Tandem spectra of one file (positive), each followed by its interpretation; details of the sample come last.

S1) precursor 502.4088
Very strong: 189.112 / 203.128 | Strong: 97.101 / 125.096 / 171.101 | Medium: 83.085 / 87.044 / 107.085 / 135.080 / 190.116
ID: Likely formula C28H52O6 ([M+NH4]+, ion C28H56NO6+). Confidence 0.98. tR 354 s.
Annotated peaks: m/z 83.085 C6H11+; m/z 87.044 C4H7O2+; m/z 97.101 C7H13+; m/z 107.085 C8H11+; m/z 125.096 C8H13O+; m/z 135.080 C9H11O+; m/z 171.101 C9H15O3+; m/z 189.112 C9H17O4+; m/z 203.128 C10H19O4+

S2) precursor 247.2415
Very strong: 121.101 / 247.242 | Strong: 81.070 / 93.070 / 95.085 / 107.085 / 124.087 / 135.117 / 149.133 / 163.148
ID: The ion is C18H31+. Confidence 1.00. tR 288 s.
Annotated peaks: m/z 81.070 C6H9+; m/z 93.070 C7H9+; m/z 95.085 C7H11+; m/z 107.085 C8H11+; m/z 121.101 C9H13+; m/z 135.117 C10H15+; m/z 149.133 C11H17+; m/z 163.148 C12H19+; m/z 247.242 C18H31+ (precursor)

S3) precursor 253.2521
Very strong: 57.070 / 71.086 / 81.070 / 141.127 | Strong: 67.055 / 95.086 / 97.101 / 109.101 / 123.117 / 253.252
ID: The ion is C17H33O+. Confidence 1.00. tR 296 s.
Annotated peaks: m/z 57.070 C4H9+; m/z 67.055 C5H7+; m/z 71.086 C5H11+; m/z 81.070 C6H9+; m/z 95.086 C7H11+; m/z 97.101 C7H13+; m/z 109.101 C8H13+; m/z 123.117 C9H15+; m/z 141.127 C9H17O+; m/z 253.252 C17H33O+ (precursor)

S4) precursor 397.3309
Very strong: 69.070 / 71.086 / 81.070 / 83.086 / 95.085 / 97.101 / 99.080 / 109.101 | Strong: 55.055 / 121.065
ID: The ion is C24H45O4+. Confidence 1.00. tR 317 s.
Annotated peaks: m/z 55.055 C4H7+; m/z 69.070 C5H9+; m/z 71.086 C5H11+; m/z 81.070 C6H9+; m/z 83.086 C6H11+; m/z 95.085 C7H11+; m/z 97.101 C7H13+; m/z 99.080 C6H11O+; m/z 109.101 C8H13+; m/z 121.065 C8H9O+

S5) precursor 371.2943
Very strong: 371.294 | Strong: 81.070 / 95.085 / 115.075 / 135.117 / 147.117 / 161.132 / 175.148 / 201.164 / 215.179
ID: The ion is C25H39O2+. Confidence 1.00. tR 278 s.
Annotated peaks: m/z 81.070 C6H9+; m/z 95.085 C7H11+; m/z 115.075 C6H11O2+; m/z 135.117 C10H15+; m/z 147.117 C11H15+; m/z 161.132 C12H17+; m/z 175.148 C13H19+; m/z 201.164 C15H21+; m/z 215.179 C16H23+; m/z 371.294 C25H39O2+ (precursor)

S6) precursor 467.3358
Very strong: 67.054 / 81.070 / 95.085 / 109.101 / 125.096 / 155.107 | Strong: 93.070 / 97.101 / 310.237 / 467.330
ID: The ion is C27H47O6+. Confidence 0.97. tR 267 s.
Annotated peaks: m/z 67.054 C5H7+; m/z 81.070 C6H9+; m/z 93.070 C7H9+; m/z 95.085 C7H11+; m/z 97.101 C7H13+; m/z 109.101 C8H13+; m/z 125.096 C8H13O+; m/z 155.107 C9H15O2+

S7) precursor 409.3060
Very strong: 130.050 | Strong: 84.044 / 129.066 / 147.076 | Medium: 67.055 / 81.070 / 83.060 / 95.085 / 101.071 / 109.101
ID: C23H40N2O4, seen as [M+H]+: FA 18:2 amide of glutamine. tR 268 s.
Annotated peaks: m/z 67.055 C5H7+; m/z 81.070 C6H9+; m/z 83.060 C4H7N2+; m/z 84.044 C4H6NO+; m/z 95.085 C7H11+; m/z 101.071 C4H9N2O+; m/z 109.101 C8H13+; m/z 129.066 C5H9N2O2+; m/z 130.050 C5H8NO3+; m/z 147.076 C5H11N2O3+

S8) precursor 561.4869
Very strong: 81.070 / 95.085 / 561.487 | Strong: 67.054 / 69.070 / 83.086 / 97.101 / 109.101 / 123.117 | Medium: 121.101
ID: The ion is C36H65O4+. Confidence 1.00. tR 274 s.
Annotated peaks: m/z 67.054 C5H7+; m/z 69.070 C5H9+; m/z 81.070 C6H9+; m/z 83.086 C6H11+; m/z 95.085 C7H11+; m/z 97.101 C7H13+; m/z 109.101 C8H13+; m/z 121.101 C9H13+; m/z 123.117 C9H15+; m/z 561.487 C36H65O4+ (precursor)

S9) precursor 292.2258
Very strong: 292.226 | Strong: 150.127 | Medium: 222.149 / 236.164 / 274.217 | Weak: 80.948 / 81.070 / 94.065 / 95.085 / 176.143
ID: The ion is C18H30NO2+. Confidence 0.96. tR 349 s.
Annotated peaks: m/z 81.070 C6H9+; m/z 94.065 C6H8N+; m/z 95.085 C7H11+; m/z 150.127 C10H16N+; m/z 176.143 C12H18N+; m/z 222.149 C13H20NO2+; m/z 236.164 C14H22NO2+; m/z 274.217 C18H28NO+; m/z 292.226 C18H30NO2+ (precursor)

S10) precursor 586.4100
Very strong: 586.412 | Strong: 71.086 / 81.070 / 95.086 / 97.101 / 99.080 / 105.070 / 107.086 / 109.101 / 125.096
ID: Best ion formula, uncertain: C35H56NO6+. Confidence 0.55. tR 294 s.
Annotated peaks: m/z 71.086 C5H11+; m/z 81.070 C6H9+; m/z 95.086 C7H11+; m/z 97.101 C7H13+; m/z 99.080 C6H11O+; m/z 105.070 C8H9+; m/z 107.086 C8H11+; m/z 109.101 C8H13+; m/z 125.096 C8H13O+; m/z 586.412 C35H56NO6+ (precursor)

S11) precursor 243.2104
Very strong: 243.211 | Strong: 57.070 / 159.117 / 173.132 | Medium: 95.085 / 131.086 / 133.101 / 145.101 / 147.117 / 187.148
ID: The ion is C18H27+. Confidence 0.97. tR 289 s.
Annotated peaks: m/z 57.070 C4H9+; m/z 95.085 C7H11+; m/z 131.086 C10H11+; m/z 133.101 C10H13+; m/z 145.101 C11H13+; m/z 147.117 C11H15+; m/z 159.117 C12H15+; m/z 173.132 C13H17+; m/z 187.148 C14H19+; m/z 243.211 C18H27+ (precursor)

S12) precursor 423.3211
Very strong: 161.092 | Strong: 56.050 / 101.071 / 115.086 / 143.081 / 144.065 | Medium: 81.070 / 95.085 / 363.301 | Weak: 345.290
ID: Likely formula C24H42N2O4 ([M+H]+, ion C24H43N2O4+). Class: Carboxylic acids and derivatives. Confidence 0.91. tR 274 s.
Annotated peaks: m/z 56.050 C3H6N+; m/z 81.070 C6H9+; m/z 95.085 C7H11+; m/z 101.071 C4H9N2O+; m/z 115.086 C5H11N2O+; m/z 143.081 C6H11N2O2+; m/z 144.065 C6H10NO3+; m/z 161.092 C6H13N2O3+; m/z 363.301 C22H39N2O2+

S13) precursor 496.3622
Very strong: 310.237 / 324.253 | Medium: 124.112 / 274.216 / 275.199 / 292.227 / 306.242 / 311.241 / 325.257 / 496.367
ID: Best ion formula, uncertain: C28H50NO6+. Confidence 0.87. tR 310 s.
Annotated peaks: m/z 124.112 C8H14N+; m/z 274.216 C18H28NO+; m/z 275.199 C18H27O2+; m/z 292.227 C18H30NO2+; m/z 306.242 C19H32NO2+; m/z 310.237 C18H32NO3+; m/z 324.253 C19H34NO3+; m/z 496.367 C28H50NO6+ (precursor)

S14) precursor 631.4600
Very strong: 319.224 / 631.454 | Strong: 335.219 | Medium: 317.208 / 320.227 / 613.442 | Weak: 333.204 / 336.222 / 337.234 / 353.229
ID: Unassigned. tR 323 s.

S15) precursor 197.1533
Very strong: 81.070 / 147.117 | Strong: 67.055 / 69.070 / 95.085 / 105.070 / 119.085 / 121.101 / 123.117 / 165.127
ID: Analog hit: FA 12:2;O2 | [M+H]+ | delta -31.9898 | -O2. (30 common, 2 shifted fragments) Formula C12H20O2, [M+H]+. Reads as two oxygens fewer. The link is tentative. tR 266 s.
Annotated peaks: m/z 67.055 C5H7+; m/z 69.070 C5H9+; m/z 81.070 C6H9+; m/z 95.085 C7H11+; m/z 105.070 C8H9+; m/z 119.085 C9H11+; m/z 121.101 C9H13+; m/z 123.117 C9H15+; m/z 147.117 C11H15+; m/z 165.127 C11H17O+

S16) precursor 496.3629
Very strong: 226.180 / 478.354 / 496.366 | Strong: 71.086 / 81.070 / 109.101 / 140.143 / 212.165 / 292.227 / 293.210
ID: The ion is C28H50NO6+. Confidence 0.93. tR 271 s.
Annotated peaks: m/z 71.086 C5H11+; m/z 81.070 C6H9+; m/z 109.101 C8H13+; m/z 140.143 C9H18N+; m/z 212.165 C12H22NO2+; m/z 226.180 C13H24NO2+; m/z 292.227 C18H30NO2+; m/z 293.210 C18H29O3+; m/z 478.354 C28H48NO5+; m/z 496.366 C28H50NO6+ (precursor)

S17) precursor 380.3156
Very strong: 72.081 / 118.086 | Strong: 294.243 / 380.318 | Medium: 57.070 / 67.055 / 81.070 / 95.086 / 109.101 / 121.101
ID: Likely formula C23H41NO3 ([M+H]+, ion C23H42NO3+). Class: Carboxylic acids and derivatives. Confidence 0.95. tR 315 s.
Annotated peaks: m/z 57.070 C4H9+; m/z 67.055 C5H7+; m/z 72.081 C4H10N+; m/z 81.070 C6H9+; m/z 95.086 C7H11+; m/z 109.101 C8H13+; m/z 118.086 C5H12NO2+; m/z 121.101 C9H13+; m/z 294.243 C18H32NO2+; m/z 380.318 C23H42NO3+ (precursor)

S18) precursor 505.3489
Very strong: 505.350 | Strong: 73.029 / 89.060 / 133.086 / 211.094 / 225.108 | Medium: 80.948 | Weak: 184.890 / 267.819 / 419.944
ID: Likely formula C28H50O6 ([M+Na]+, ion C28H50NaO6+). This ion alone may not settle the call. Confidence 0.92. tR 342 s.
Annotated peaks: m/z 73.029 C3H5O2+; m/z 211.094 C9H16NaO4+; m/z 505.350 C28H50NaO6+ (precursor)

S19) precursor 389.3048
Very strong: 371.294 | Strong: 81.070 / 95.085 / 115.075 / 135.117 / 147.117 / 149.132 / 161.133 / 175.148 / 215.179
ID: The ion is C25H41O3+. Class: Steroids and steroid derivatives. Confidence 1.00. tR 277 s.
Candidates for C25H42O4 [M+H-H2O]+, with the chance of each: Methyl Deoxycholate, COC(=O)CCC(C)C1CCC2C3CCC4CC(O)CCC4(C)C3CC(O)C12C (0.23); COC1CCC2(C)C(CCC3C2CC(O)C2(C)C(C(C)CCC(=O)O)CCC32)C1 (0.03); other (0.74)
Annotated peaks: m/z 81.070 C6H9+; m/z 95.085 C7H11+; m/z 115.075 C6H11O2+; m/z 135.117 C10H15+; m/z 147.117 C11H15+; m/z 149.132 C11H17+; m/z 161.133 C12H17+; m/z 175.148 C13H19+; m/z 215.179 C16H23+; m/z 371.294 C25H39O2+

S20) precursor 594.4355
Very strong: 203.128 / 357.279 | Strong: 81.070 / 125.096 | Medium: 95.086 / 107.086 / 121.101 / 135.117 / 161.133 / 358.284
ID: Level 3: related to the [M+NH4]+ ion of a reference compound, CC(CCC(=O)O)C1CCC2C3C(O)CC4CC(OC(=O)CCC(=O)O)CCC4(C)C3CCC12C, with +C6H12 (+84.0939 Da). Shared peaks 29, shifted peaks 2. Formula C34H56O7, [M+NH4]+. The link is tentative. tR 322 s.
Annotated peaks: m/z 81.070 C6H9+; m/z 95.086 C7H11+; m/z 107.086 C8H11+; m/z 121.101 C9H13+; m/z 135.117 C10H15+; m/z 161.133 C12H17+; m/z 203.128 C10H19O4+; m/z 357.279 C24H37O2+

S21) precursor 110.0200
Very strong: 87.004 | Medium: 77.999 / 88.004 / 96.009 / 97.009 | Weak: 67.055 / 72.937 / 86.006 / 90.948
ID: Unknown. tR 271 s.

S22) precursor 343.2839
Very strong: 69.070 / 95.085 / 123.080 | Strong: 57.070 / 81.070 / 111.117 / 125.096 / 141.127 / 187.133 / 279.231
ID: Likely formula C20H38O4 ([M+H]+, ion C20H39O4+). Confidence 0.88. tR 317 s.
Annotated peaks: m/z 57.070 C4H9+; m/z 69.070 C5H9+; m/z 81.070 C6H9+; m/z 95.085 C7H11+; m/z 111.117 C8H15+; m/z 123.080 C8H11O+; m/z 125.096 C8H13O+; m/z 141.127 C9H17O+; m/z 187.133 C10H19O3+; m/z 279.231 C18H31O2+

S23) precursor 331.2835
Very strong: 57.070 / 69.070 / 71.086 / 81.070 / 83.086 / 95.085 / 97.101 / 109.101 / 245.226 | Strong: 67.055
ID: Level 3: related to the [M+CH3OH+H]+ ion of Nephromopsic acid, CCCCCCCCCCCCCC1OC(=O)C(C)C1C(=O)O, with -CO (-27.9949 Da). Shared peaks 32, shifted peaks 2. So [M+CH3OH+H]+ of C18H34O3. Treat the relationship as a lead only. tR 287 s.
Annotated peaks: m/z 57.070 C4H9+; m/z 67.055 C5H7+; m/z 69.070 C5H9+; m/z 71.086 C5H11+; m/z 81.070 C6H9+; m/z 83.086 C6H11+; m/z 95.085 C7H11+; m/z 97.101 C7H13+; m/z 109.101 C8H13+; m/z 245.226 C18H29+

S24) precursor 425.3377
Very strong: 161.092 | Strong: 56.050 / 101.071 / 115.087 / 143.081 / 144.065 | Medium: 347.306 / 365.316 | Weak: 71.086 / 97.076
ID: Likely formula C24H44N2O4 ([M+H]+, ion C24H45N2O4+). Confidence 0.97. tR 291 s.
Annotated peaks: m/z 56.050 C3H6N+; m/z 101.071 C4H9N2O+; m/z 115.087 C5H11N2O+; m/z 143.081 C6H11N2O2+; m/z 144.065 C6H10NO3+; m/z 161.092 C6H13N2O3+; m/z 347.306 C22H39N2O+; m/z 365.316 C22H41N2O2+

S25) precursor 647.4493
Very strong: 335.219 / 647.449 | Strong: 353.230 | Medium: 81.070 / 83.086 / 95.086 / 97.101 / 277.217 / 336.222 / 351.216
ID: The ion is C36H64NaO8+. Confidence 0.93. tR 298 s.
Annotated peaks: m/z 81.070 C6H9+; m/z 83.086 C6H11+; m/z 95.086 C7H11+; m/z 97.101 C7H13+; m/z 277.217 C18H29O2+; m/z 335.219 C18H32NaO4+; m/z 351.216 C20H31O5+; m/z 647.449 C36H64NaO8+ (precursor)

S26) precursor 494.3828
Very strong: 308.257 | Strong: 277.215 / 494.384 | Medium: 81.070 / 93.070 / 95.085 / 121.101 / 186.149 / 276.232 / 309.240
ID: The ion is C29H52NO5+. Confidence 0.95. tR 349 s.
Annotated peaks: m/z 81.070 C6H9+; m/z 93.070 C7H9+; m/z 95.085 C7H11+; m/z 121.101 C9H13+; m/z 186.149 C10H20NO2+; m/z 276.232 C18H30NO+; m/z 277.215 C18H29O2+; m/z 308.257 C19H34NO2+; m/z 494.384 C29H52NO5+ (precursor)

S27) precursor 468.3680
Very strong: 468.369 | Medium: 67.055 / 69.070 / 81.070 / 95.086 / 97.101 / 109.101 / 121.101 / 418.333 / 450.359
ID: Best ion formula, uncertain: C27H50NO5+. Confidence 0.77. tR 318 s.
Annotated peaks: m/z 67.055 C5H7+; m/z 69.070 C5H9+; m/z 81.070 C6H9+; m/z 95.086 C7H11+; m/z 97.101 C7H13+; m/z 109.101 C8H13+; m/z 121.101 C9H13+; m/z 418.333 C26H44NO3+; m/z 450.359 C27H48NO4+; m/z 468.369 C27H50NO5+ (precursor)

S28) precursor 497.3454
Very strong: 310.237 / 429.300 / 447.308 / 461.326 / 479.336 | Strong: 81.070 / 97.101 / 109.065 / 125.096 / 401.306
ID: Best ion formula, uncertain: C28H49O7+. Confidence 0.55. tR 284 s.
Annotated peaks: m/z 81.070 C6H9+; m/z 97.101 C7H13+; m/z 109.065 C7H9O+; m/z 125.096 C8H13O+; m/z 401.306 C26H41O3+; m/z 429.300 C27H41O4+; m/z 447.308 C27H43O5+; m/z 461.326 C28H45O5+; m/z 479.336 C28H47O6+

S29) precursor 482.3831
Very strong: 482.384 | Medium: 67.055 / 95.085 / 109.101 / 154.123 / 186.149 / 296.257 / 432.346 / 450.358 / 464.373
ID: The ion is C28H52NO5+. Confidence 0.98. tR 327 s.
Annotated peaks: m/z 67.055 C5H7+; m/z 95.085 C7H11+; m/z 109.101 C8H13+; m/z 154.123 C9H16NO+; m/z 186.149 C10H20NO2+; m/z 296.257 C18H34NO2+; m/z 432.346 C27H46NO3+; m/z 450.358 C27H48NO4+; m/z 464.373 C28H50NO4+; m/z 482.384 C28H52NO5+ (precursor)

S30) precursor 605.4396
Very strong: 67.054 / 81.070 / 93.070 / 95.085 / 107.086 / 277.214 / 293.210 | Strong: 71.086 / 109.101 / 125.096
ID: The ion is C36H61O7+. Confidence 0.93. tR 301 s.
Annotated peaks: m/z 67.054 C5H7+; m/z 71.086 C5H11+; m/z 81.070 C6H9+; m/z 93.070 C7H9+; m/z 95.085 C7H11+; m/z 107.086 C8H11+; m/z 109.101 C8H13+; m/z 125.096 C8H13O+; m/z 277.214 C18H29O2+; m/z 293.210 C18H29O3+

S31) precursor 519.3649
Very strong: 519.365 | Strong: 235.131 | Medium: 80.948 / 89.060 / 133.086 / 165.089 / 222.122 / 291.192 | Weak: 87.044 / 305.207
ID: Likely formula C29H52O6 ([M+Na]+, ion C29H52NaO6+). This ion alone may not settle the call. Confidence 0.92. tR 348 s.
Annotated peaks: m/z 87.044 C4H7O2+; m/z 165.089 C8H14NaO2+; m/z 235.131 C12H20NaO3+; m/z 291.192 C16H28NaO3+; m/z 305.207 C17H30NaO3+; m/z 519.365 C29H52NaO6+ (precursor)

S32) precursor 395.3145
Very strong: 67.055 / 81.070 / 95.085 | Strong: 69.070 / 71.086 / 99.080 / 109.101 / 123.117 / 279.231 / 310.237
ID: The ion is C24H43O4+. Class: Fatty Acyls. Confidence 0.94. tR 302 s.
Annotated peaks: m/z 67.055 C5H7+; m/z 69.070 C5H9+; m/z 71.086 C5H11+; m/z 81.070 C6H9+; m/z 95.085 C7H11+; m/z 99.080 C6H11O+; m/z 109.101 C8H13+; m/z 123.117 C9H15+; m/z 279.231 C18H31O2+

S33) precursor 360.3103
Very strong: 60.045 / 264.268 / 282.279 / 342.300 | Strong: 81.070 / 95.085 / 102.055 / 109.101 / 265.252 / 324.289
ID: C20H41NO4, [M+H]+: Cer 20:0;O3 or an isomer (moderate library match). tR 266 s.
Annotated peaks: m/z 60.045 C2H6NO+; m/z 81.070 C6H9+; m/z 95.085 C7H11+; m/z 102.055 C4H8NO2+; m/z 109.101 C8H13+; m/z 264.268 C18H34N+; m/z 265.252 C18H33O+; m/z 282.279 C18H36NO+; m/z 324.289 C20H38NO2+; m/z 342.300 C20H40NO3+

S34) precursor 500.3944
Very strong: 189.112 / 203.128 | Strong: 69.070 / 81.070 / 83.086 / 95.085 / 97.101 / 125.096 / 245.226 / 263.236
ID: Likely formula C28H50O6 ([M+NH4]+, ion C28H54NO6+). Confidence 0.99. tR 346 s.
Annotated peaks: m/z 69.070 C5H9+; m/z 81.070 C6H9+; m/z 83.086 C6H11+; m/z 95.085 C7H11+; m/z 97.101 C7H13+; m/z 125.096 C8H13O+; m/z 189.112 C9H17O4+; m/z 203.128 C10H19O4+; m/z 245.226 C18H29+; m/z 263.236 C18H31O+

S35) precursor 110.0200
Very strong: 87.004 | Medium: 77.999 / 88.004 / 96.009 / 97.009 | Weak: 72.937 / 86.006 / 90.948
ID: No annotation. tR 283 s.

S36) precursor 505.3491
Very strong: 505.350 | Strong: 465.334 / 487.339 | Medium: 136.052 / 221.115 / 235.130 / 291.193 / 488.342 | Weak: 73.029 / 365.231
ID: Likely formula C28H50O6 ([M+Na]+, ion C28H50NaO6+). Confidence 0.96. tR 318 s.
Annotated peaks: m/z 73.029 C3H5O2+; m/z 136.052 C8H8O2+•; m/z 221.115 C11H18NaO3+; m/z 235.130 C12H20NaO3+; m/z 291.193 C16H28NaO3+; m/z 487.339 C28H48NaO5+; m/z 505.350 C28H50NaO6+ (precursor)

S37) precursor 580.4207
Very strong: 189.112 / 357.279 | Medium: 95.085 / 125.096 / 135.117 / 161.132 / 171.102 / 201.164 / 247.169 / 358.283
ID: Likely formula C33H54O7 ([M+NH4]+, ion C33H58NO7+). Class: Steroids and steroid derivatives. Confidence 0.99. tR 292 s.
Annotated peaks: m/z 95.085 C7H11+; m/z 125.096 C8H13O+; m/z 135.117 C10H15+; m/z 161.132 C12H17+; m/z 171.102 C9H15O3+; m/z 189.112 C9H17O4+; m/z 201.164 C15H21+; m/z 247.169 C16H23O2+; m/z 357.279 C24H37O2+

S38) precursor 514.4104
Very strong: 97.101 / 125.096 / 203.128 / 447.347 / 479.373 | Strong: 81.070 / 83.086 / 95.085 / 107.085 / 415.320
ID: Likely formula C29H52O6 ([M+NH4]+, ion C29H56NO6+). Confidence 0.99. tR 348 s.
Annotated peaks: m/z 81.070 C6H9+; m/z 83.086 C6H11+; m/z 95.085 C7H11+; m/z 97.101 C7H13+; m/z 107.085 C8H11+; m/z 125.096 C8H13O+; m/z 203.128 C10H19O4+; m/z 415.320 C27H43O3+; m/z 447.347 C28H47O4+; m/z 479.373 C29H51O5+

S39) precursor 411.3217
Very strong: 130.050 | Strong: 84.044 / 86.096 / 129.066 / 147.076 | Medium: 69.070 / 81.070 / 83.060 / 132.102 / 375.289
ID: Likely formula C23H42N2O4 ([M+H]+, ion C23H43N2O4+). Confidence 0.94. tR 285 s.
Annotated peaks: m/z 69.070 C5H9+; m/z 81.070 C6H9+; m/z 83.060 C4H7N2+; m/z 84.044 C4H6NO+; m/z 86.096 C5H12N+; m/z 129.066 C5H9N2O2+; m/z 130.050 C5H8NO3+; m/z 132.102 C6H14NO2+; m/z 147.076 C5H11N2O3+

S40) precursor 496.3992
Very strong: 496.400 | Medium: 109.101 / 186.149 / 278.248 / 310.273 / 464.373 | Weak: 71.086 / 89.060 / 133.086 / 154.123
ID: The ion is C29H54NO5+. Confidence 0.96. tR 360 s.
Annotated peaks: m/z 71.086 C5H11+; m/z 109.101 C8H13+; m/z 154.123 C9H16NO+; m/z 186.149 C10H20NO2+; m/z 278.248 C18H32NO+; m/z 310.273 C19H36NO2+; m/z 464.373 C28H50NO4+; m/z 496.400 C29H54NO5+ (precursor)

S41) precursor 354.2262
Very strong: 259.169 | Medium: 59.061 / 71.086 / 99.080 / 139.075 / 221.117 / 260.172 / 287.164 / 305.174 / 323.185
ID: Likely formula C19H28O5 ([M+NH4]+, ion C19H32NO5+). Confidence 0.96. tR 270 s.
Annotated peaks: m/z 71.086 C5H11+; m/z 99.080 C6H11O+; m/z 139.075 C8H11O2+; m/z 221.117 C13H17O3+; m/z 259.169 C17H23O2+; m/z 287.164 C18H23O3+; m/z 305.174 C18H25O4+; m/z 323.185 C18H27O5+

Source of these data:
Source given for the study: environmental samples
MS platform: Q Exactive
Preparation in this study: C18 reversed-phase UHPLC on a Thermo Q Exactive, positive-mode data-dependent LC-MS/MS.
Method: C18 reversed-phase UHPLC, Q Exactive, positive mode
Dataset: EMP 500 Metabolomics
MassIVE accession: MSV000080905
